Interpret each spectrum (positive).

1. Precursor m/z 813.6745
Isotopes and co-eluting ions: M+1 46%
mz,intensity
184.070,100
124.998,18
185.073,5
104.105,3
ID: Level 3: SM 42:2;O2 | C47H93N2O6P | [M+H]+. Sum composition; the individual chains are not resolved. RT 13.8 min. Collision energy 63.

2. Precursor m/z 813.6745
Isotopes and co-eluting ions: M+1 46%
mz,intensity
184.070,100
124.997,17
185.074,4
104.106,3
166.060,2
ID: Lipid: SM 42:2;O2 (C47H93N2O6P, [M+H]+). Sum composition; the individual chains are not resolved. RT 14.3 min. Collision energy 63.

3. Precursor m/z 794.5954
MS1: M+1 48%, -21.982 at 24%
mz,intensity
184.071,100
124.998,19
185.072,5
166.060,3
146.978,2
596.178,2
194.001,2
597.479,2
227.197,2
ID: Peaks explained: 184.071 C5H15NO4P+, 124.998 C2H6O4P+. C46H85NO7P+; most likely C46H84NO7P as [M+H]+. No structure assigned. Estimated probability 0.93. RT 14.5 min. Collision energy 61.1.

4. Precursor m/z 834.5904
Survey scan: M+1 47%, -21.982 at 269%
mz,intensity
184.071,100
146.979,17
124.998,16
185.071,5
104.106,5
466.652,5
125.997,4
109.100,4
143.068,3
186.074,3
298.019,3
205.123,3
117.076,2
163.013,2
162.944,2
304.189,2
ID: The ion is C48H85NO8P+. Class: Glycerophospholipids. Estimated probability 0.99. RT 14.7 min. Collision energy 64.3.

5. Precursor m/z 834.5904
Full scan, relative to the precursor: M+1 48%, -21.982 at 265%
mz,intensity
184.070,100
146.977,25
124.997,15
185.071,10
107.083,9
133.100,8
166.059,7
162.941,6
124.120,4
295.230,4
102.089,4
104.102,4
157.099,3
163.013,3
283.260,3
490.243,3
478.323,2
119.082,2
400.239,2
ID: The ion is C46H86NNaO8P+. Class: Glycerophospholipids. Another ion of the same compound would help confirm this. Estimated probability 0.93. RT 14.1 min. Collision energy 64.3.

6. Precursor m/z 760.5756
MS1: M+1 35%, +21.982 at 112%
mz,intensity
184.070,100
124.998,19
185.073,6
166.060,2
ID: [M+H]+ of PC 34:1, C42H82NO8P (rule-based lipid annotation). Only the total of carbons and double bonds is known. RT 14.2 min. Collision energy 58.

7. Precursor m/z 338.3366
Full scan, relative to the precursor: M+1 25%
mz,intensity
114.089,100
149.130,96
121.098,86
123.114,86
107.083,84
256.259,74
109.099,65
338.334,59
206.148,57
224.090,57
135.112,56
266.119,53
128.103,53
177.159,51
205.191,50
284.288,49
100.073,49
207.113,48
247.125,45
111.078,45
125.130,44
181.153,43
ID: Unknown. RT 14.6 min. Collision energy 24.6.

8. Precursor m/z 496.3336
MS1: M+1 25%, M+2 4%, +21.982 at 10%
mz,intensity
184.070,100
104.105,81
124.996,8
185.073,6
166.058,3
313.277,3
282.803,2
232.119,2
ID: Level 3: LPC 16:0 | C24H50NO7P | [M+H]+. RT 13.6 min. Collision energy 37.

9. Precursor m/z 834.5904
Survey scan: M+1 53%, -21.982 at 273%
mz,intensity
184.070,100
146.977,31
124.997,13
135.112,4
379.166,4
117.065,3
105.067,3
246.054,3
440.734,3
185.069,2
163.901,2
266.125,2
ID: The ion is C46H86NNaO8P+. Another ion of the same compound would help confirm this. Estimated probability 0.96. RT 14.3 min. Collision energy 64.3.

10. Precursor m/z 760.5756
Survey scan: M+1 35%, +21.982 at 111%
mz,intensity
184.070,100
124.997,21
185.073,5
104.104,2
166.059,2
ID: [M+H]+ of PC 34:1, C42H82NO8P (rule-based lipid annotation). Only the total of carbons and double bonds is known. RT 14.4 min. Collision energy 58.

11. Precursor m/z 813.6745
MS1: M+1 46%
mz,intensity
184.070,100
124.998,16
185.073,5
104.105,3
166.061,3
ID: [M+H]+ of SM 42:2;O2, C47H93N2O6P (rule-based lipid annotation). Sum composition; the individual chains are not resolved. RT 14.1 min. Collision energy 63.

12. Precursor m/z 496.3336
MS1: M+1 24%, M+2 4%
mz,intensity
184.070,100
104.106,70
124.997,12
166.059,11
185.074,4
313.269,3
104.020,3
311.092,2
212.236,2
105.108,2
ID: [M+H]+ of LPC 16:0, C24H50NO7P (rule-based lipid annotation). RT 14.7 min. Collision energy 37.

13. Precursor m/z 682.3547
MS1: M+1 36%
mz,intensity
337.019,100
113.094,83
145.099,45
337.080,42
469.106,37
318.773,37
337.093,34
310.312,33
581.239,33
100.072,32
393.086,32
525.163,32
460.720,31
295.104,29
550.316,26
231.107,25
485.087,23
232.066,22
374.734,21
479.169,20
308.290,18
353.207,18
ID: Peaks explained: 581.239 C31H30FN8O3+, 479.169 C26H20FN8O+. Ion C37H45FN9O3+; neutral C37H44FN9O3, RDBE 20; structure open. RT 14.6 min. Collision energy 52.

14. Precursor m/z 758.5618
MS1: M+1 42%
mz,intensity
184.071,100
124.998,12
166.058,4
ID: Assigned ions: 184.071 C5H15NO4P+, 124.998 C2H6O4P+. PC 34:2, C42H80NO8P, [M+H]+; phosphatidylcholine by its class-specific fragments. RT 13.8 min. Collision energy 58.

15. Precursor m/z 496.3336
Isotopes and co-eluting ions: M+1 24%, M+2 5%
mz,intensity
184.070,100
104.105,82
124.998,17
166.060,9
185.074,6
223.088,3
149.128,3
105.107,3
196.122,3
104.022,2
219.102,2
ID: [M+H]+ of LPC 16:0, C24H50NO7P (rule-based lipid annotation). Branching and the place of the chain on the backbone are not determined. RT 14.5 min. Collision energy 37.

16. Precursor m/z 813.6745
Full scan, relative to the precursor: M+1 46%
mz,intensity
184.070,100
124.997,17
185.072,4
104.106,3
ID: sphingomyelin; SM 42:2;O2; C47H93N2O6P; [M+H]+. RT 14.0 min. Collision energy 63.

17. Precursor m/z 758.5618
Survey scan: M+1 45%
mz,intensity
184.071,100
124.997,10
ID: The ion is C42H81NO8P+. Estimated probability 1.00. RT 14.9 min. Collision energy 58.

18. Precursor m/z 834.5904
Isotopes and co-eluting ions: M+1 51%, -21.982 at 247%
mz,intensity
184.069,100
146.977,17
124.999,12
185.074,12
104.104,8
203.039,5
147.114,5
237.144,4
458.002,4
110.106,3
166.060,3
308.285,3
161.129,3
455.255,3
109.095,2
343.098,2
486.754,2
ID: The ion is C46H86NNaO8P+. Class: Glycerophospholipids. Another ion of the same compound would help confirm this. Estimated probability 0.93. RT 13.8 min. Collision energy 64.3.

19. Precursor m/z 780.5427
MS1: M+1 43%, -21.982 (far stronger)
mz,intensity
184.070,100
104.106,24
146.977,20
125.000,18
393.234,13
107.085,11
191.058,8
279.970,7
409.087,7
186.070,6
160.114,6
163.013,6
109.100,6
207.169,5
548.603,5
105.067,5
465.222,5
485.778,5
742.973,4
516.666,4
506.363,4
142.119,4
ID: The ion is C42H80NNaO8P+. Another ion of the same compound would help confirm this. Estimated probability 0.97. RT 14.1 min. Collision energy 60.

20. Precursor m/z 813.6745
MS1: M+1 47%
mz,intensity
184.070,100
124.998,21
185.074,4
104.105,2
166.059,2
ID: sphingomyelin; SM 42:2;O2; C47H93N2O6P; [M+H]+. Only the total of carbons and double bonds is known. RT 14.7 min. Collision energy 63.

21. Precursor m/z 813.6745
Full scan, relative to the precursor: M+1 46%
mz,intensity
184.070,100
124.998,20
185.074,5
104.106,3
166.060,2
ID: SM 42:2;O2, C47H93N2O6P, [M+H]+; sphingomyelin by its class-specific fragments. RT 14.5 min. Collision energy 63.

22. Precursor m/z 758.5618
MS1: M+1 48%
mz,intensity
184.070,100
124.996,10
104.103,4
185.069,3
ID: phosphatidylcholine; PC 34:2; C42H80NO8P; [M+H]+. Sum composition; the individual chains are not resolved. RT 14.3 min. Collision energy 58.

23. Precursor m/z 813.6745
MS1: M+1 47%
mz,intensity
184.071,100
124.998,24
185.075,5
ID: Lipid: SM 42:2;O2 (C47H93N2O6P, [M+H]+). RT 13.6 min. Collision energy 63.

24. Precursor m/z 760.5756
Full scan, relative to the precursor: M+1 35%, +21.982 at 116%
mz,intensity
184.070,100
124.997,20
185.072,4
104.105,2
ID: Lipid: PC 34:1 (C42H82NO8P, [M+H]+). Sum composition; the individual chains are not resolved. RT 13.7 min. Collision energy 58.

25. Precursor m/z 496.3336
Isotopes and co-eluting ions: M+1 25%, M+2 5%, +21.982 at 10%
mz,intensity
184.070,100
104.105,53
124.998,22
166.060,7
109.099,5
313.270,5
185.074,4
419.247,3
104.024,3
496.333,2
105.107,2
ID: Assigned ions: 313.270 C19H37O3+, 124.998 C2H6O4P+, 109.099 C8H13+. lysophosphatidylcholine; LPC 16:0; C24H50NO7P; [M+H]+. Branching and the place of the chain on the backbone are not determined. RT 13.8 min. Collision energy 37.

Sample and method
Species: Homo sapiens
Acquired on: Agilent 6550 QTOF
Sample: clinical group: unexplained infertility; method: RPLC positive mode; material: follicular fluid; fertility status: UI; sample source: Follicular fluid
Title: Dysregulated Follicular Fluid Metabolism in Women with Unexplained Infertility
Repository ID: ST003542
